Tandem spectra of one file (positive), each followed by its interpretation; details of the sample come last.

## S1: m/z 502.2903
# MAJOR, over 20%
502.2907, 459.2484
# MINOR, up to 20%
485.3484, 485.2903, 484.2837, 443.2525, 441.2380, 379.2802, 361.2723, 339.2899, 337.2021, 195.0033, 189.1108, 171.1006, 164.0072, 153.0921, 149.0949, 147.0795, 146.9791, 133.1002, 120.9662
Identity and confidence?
C23H46NO7P, [M+Na]+: LPE 18:1 or an isomer (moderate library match). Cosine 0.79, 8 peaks. Observed at 1.9 min.
Peak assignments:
  m/z 164.0072 C2H8NNaO4P+
  m/z 195.0033 C3H9NaO6P+
  m/z 339.2899 C21H39O3+
  m/z 361.2723 C21H38NaO3+
  m/z 379.2802 C21H40NaO4+
  m/z 441.2380 C21H39NaO6P+
  m/z 459.2484 C21H41NaO7P+
  m/z 502.2907 precursor

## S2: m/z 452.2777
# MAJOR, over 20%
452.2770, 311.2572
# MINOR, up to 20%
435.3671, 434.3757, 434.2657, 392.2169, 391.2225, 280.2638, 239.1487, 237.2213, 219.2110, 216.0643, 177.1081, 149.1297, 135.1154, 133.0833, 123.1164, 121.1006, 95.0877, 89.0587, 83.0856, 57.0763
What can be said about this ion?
LPE 16:1, C21H42NO7P, [M+H]+; lysophosphatidylethanolamine by its class-specific fragments. Observed at 1.2 min.
Peak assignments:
  m/z 280.2638 C18H34NO+
  m/z 311.2572 C19H35O3+
  m/z 434.2657 C21H41NO6P+
  m/z 452.2770 precursor

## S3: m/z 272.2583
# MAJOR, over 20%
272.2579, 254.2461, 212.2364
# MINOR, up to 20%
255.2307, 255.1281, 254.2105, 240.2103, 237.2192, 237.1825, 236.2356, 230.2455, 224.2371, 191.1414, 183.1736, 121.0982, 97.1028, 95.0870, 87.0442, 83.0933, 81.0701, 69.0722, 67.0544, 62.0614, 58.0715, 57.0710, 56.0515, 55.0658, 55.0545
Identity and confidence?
C16H34NO2+; most likely C16H33NO2 as [M+H]+. No structure assigned. Observed at 1.3 min.
Chance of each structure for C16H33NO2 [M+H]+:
  13% CCCCCCCCCCCCNCCOC(C)=O (in silico)
  87% not listed
Peak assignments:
  m/z 87.0442 C4H7O2+
  m/z 212.2364 C14H30N+
  m/z 224.2371 C15H30N+
  m/z 236.2356 C16H30N+
  m/z 254.2461 C16H32NO+
  m/z 255.2307 C16H31O2+
  m/z 272.2579 precursor

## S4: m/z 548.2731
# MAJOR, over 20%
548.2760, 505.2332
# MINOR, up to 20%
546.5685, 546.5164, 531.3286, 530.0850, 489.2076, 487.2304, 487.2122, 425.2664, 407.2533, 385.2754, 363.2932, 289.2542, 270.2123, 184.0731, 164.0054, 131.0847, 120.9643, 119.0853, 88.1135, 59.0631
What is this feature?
Composition C27H44NNaO7P+; not identified further. Class: Glycerophospholipids. Observed at 1.3 min.
Peak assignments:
  m/z 363.2932 C26H37N+•
  m/z 385.2754 C25H37O3+
  m/z 505.2332 C25H39NaO7P+
  m/z 548.2760 precursor

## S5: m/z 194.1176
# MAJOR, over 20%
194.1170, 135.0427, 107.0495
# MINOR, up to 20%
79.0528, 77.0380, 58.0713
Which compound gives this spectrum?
Composition C11H16NO2+; not identified further. Observed at 1.0 min.
Peak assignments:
  m/z 107.0495 C7H7O+
  m/z 135.0427 C8H7O2+
  m/z 194.1170 precursor

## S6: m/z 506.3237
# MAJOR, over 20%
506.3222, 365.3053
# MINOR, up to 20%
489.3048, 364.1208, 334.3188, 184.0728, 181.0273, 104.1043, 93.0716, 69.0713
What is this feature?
[M+H]+ of LPE 20:2, C25H48NO7P (rule-based lipid annotation). The chain is known only by its carbons and double bonds. Observed at 2.0 min.
Peak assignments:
  m/z 365.3053 C23H41O3+
  m/z 506.3222 precursor

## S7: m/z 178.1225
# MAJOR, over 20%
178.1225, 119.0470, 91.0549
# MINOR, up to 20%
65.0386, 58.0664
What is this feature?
Composition C11H16NO+; not identified further. Observed at 2.3 min.
Peak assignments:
  m/z 65.0386 C5H5+
  m/z 91.0549 C7H7+
  m/z 178.1225 precursor

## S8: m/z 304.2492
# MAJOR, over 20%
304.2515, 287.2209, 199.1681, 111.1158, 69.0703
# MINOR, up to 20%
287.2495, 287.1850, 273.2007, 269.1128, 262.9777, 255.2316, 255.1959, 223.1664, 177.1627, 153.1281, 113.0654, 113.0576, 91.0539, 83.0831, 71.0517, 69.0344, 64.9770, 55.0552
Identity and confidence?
Composition C16H34NO4+; not identified further. Observed at 1.6 min.
Peak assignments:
  m/z 55.0552 C4H7+
  m/z 69.0703 C5H9+
  m/z 91.0539 C7H7+
  m/z 111.1158 C8H15+
  m/z 177.1627 C13H21+
  m/z 199.1681 C12H23O2+
  m/z 255.1959 C15H27O3+
  m/z 287.2209 C16H31O4+

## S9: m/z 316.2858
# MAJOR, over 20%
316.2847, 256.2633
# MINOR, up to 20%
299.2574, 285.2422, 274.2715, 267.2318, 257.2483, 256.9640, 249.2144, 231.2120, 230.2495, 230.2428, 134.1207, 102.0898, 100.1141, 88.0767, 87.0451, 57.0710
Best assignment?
Composition C18H38NO3+; not identified further. Observed at 2.0 min.
Chance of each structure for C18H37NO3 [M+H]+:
  26% 2-[dodecyl(2-hydroxyethyl)amino]ethyl acetate, CCCCCCCCCCCCN(CCO)CCOC(C)=O
  74% not listed
Peak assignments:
  m/z 88.0767 C4H10NO+
  m/z 256.2633 C16H34NO+
  m/z 257.2483 C16H33O2+
  m/z 267.2318 C17H31O2+
  m/z 299.2574 C18H35O3+
  m/z 316.2847 precursor

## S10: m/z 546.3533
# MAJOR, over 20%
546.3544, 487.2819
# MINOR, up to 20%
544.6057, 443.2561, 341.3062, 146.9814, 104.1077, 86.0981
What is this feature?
[M+Na]+ of LPC 18:0, C26H54NO7P; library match, given at the level the spectrum supports. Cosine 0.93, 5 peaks. Observed at 2.4 min.
Peak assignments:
  m/z 104.1077 C5H14NO+
  m/z 146.9814 C2H5NaO4P+
  m/z 341.3062 C21H41O3+
  m/z 487.2819 C23H45NaO7P+
  m/z 546.3544 precursor

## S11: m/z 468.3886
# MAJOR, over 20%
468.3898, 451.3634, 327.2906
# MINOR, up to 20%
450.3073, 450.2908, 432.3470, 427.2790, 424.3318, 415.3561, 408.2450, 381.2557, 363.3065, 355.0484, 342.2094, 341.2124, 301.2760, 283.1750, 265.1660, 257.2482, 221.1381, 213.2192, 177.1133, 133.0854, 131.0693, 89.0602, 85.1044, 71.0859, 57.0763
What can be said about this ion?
C24H54NO7+; most likely C24H50O7 as [M+NH4]+. No structure assigned. Observed at 1.8 min.
Chance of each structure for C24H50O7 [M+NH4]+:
  53% Hexaethylene glycol monododecyl ether, CCCCCCCCCCCCOCCOCCOCCOCCOCCOCCO
  47% not listed
Peak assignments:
  m/z 257.2482 C16H33O2+
  m/z 283.1750 C12H27O7+
  m/z 451.3634 C24H51O7+
  m/z 468.3898 precursor

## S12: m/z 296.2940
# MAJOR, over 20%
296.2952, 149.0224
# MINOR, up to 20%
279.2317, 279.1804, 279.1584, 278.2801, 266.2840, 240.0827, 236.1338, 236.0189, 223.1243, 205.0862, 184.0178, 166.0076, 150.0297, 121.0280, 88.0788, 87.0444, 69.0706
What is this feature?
Not annotated. Observed at 2.1 min.

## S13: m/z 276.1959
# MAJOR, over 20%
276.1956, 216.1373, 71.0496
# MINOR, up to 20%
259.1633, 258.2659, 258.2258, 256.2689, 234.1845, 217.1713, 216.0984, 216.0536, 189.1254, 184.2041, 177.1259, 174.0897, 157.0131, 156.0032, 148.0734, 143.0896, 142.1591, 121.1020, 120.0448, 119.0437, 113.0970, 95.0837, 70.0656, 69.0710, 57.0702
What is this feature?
Composition C17H26NO2+; not identified further. Observed at 1.3 min.
Peak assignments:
  m/z 71.0496 C4H7O+
  m/z 113.0970 C7H13O+
  m/z 120.0448 C7H6NO+
  m/z 216.1373 C14H18NO+
  m/z 234.1845 C15H24NO+
  m/z 276.1956 precursor

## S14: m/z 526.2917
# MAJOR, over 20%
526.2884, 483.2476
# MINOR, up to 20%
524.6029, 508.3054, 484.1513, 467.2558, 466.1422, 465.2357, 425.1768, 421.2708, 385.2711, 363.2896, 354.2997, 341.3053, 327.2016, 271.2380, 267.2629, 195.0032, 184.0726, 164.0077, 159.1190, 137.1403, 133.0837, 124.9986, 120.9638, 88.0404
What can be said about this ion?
Composition C25H46NNaO7P+; not identified further. Class: Glycerophospholipids. Observed at 1.7 min.
Peak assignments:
  m/z 164.0077 C2H8NNaO4P+
  m/z 341.3053 C21H41O3+
  m/z 363.2896 C23H39O3+
  m/z 465.2357 C23H39NaO6P+
  m/z 483.2476 C23H41NaO7P+
  m/z 526.2884 precursor

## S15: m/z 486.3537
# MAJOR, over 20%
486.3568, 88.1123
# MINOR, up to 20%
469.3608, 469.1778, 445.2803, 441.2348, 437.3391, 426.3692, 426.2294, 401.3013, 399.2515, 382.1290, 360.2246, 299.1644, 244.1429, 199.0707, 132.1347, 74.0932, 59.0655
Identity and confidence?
Unassigned. Observed at 1.2 min.

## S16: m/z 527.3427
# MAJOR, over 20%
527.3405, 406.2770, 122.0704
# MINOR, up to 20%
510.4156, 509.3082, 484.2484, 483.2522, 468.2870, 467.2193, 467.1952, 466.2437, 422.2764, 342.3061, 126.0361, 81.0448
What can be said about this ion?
C30H47N4O2S+; most likely C30H47N4O2S as [M]+. No structure assigned. Observed at 1.9 min.
Chance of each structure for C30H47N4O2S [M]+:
  13% CCCCCC=CCC=CCCCCCCCC(=O)OCCc1sc[n+](Cc2cnc(C)nc2N)c1C (in silico)
  6% CCCCCC=CCC=CCCCCCCCC(=O)Nc1nc(C)ncc1C[n+]1csc(CCO)c1C (in silico)
  81% not listed
Peak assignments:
  m/z 122.0704 C6H8N3+
  m/z 126.0361 C6H8NS+
  m/z 406.2770 C24H40NO2S+
  m/z 527.3405 precursor

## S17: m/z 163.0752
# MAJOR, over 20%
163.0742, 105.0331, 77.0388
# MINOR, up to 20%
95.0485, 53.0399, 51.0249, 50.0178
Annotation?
Composition C10H11O2+; not identified further. Observed at 0.9 min.
Chance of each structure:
  32% Allyl benzoate, C=CCOC(=O)c1ccccc1 as [M+H]+
  7% Benzoylacetone, CC(=O)CC(=O)c1ccccc1 as [M+H]+
  4% cyclopropyl benzoate, O=C(OC1CC1)c1ccccc1 as [M+H]+
  3% 3-hydroxypropyl benzoate, O=C(OCCCO)c1ccccc1 as [M+H-H2O]+
  3% 2-hydroxypropyl benzoate, CC(O)COC(=O)c1ccccc1 as [M+H-H2O]+
  51% not listed
Peak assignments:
  m/z 77.0388 C6H5+
  m/z 105.0331 C7H5O+
  m/z 163.0742 precursor

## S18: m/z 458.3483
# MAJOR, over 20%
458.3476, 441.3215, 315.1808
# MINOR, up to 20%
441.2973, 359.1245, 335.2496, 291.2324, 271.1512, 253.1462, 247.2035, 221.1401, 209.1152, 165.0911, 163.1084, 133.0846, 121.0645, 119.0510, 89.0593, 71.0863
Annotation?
C25H48NO6+; most likely C25H44O6 as [M+NH4]+. No structure assigned. Observed at 1.5 min.
Chance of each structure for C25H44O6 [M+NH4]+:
  50% CCCCCCC(C)(C)c1ccc(OCCOCCOCCOCCOCCO)cc1
  6% CCCCCCCCCc1ccc(OCCOCCOCCOCCOCCO)cc1
  4% CCC(C)CCC(CC)c1ccc(OCCOCCOCCOCCOCCO)cc1
  4% CCCCCC(C)(CC)c1ccc(OCCOCCOCCOCCOCCO)cc1
  36% not listed
Peak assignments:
  m/z 121.0645 C8H9O+
  m/z 165.0911 C10H13O2+
  m/z 247.2035 C17H27O+
  m/z 315.1808 C16H27O6+
  m/z 441.3215 C25H45O6+
  m/z 458.3476 precursor

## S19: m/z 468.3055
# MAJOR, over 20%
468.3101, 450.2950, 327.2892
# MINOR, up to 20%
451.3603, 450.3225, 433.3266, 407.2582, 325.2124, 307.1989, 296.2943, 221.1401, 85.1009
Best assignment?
Composition C22H47NO7P+; not identified further. Observed at 2.0 min.
Peak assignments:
  m/z 296.2943 C19H38NO+
  m/z 325.2124 C15H34O5P+
  m/z 327.2892 C20H39O3+
  m/z 450.2950 C22H45NO6P+
  m/z 468.3101 precursor

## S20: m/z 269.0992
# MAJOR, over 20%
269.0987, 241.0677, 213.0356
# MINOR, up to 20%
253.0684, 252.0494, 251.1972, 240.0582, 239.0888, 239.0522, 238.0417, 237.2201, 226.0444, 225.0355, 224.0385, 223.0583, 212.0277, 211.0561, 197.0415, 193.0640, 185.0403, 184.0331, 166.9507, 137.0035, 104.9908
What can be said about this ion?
[M+H]+, C17H16OS, CCc1cc(CC)c2sc3ccccc3c(=O)c2c1, 2,4-Diethyl-thioxanthen-9-one [level 2]. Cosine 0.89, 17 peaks. Observed at 1.8 min.
Peak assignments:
  m/z 184.0331 C12H8S+•
  m/z 193.0640 C14H9O+
  m/z 197.0415 C13H9S+
  m/z 211.0561 C14H11S+
  m/z 213.0356 C13H9OS+
  m/z 223.0583 C15H11S+
  m/z 225.0355 C14H9OS+
  m/z 226.0444 C14H10OS+•
  m/z 239.0522 C15H11OS+
  m/z 239.0888 C16H15S+
  m/z 240.0582 C15H12OS+•
  m/z 241.0677 C15H13OS+
  m/z 253.0684 C16H13OS+
  m/z 269.0987 precursor

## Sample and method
Species: Homo sapiens
Sample metadata: dose: 200 uM; method: QTOF positive mode; time: 24 h; genotype: empty vector; strain: Huh7 Lok cell line; material: cells; medium: delipidated serum DMEM; treatment: oleic acid
Title: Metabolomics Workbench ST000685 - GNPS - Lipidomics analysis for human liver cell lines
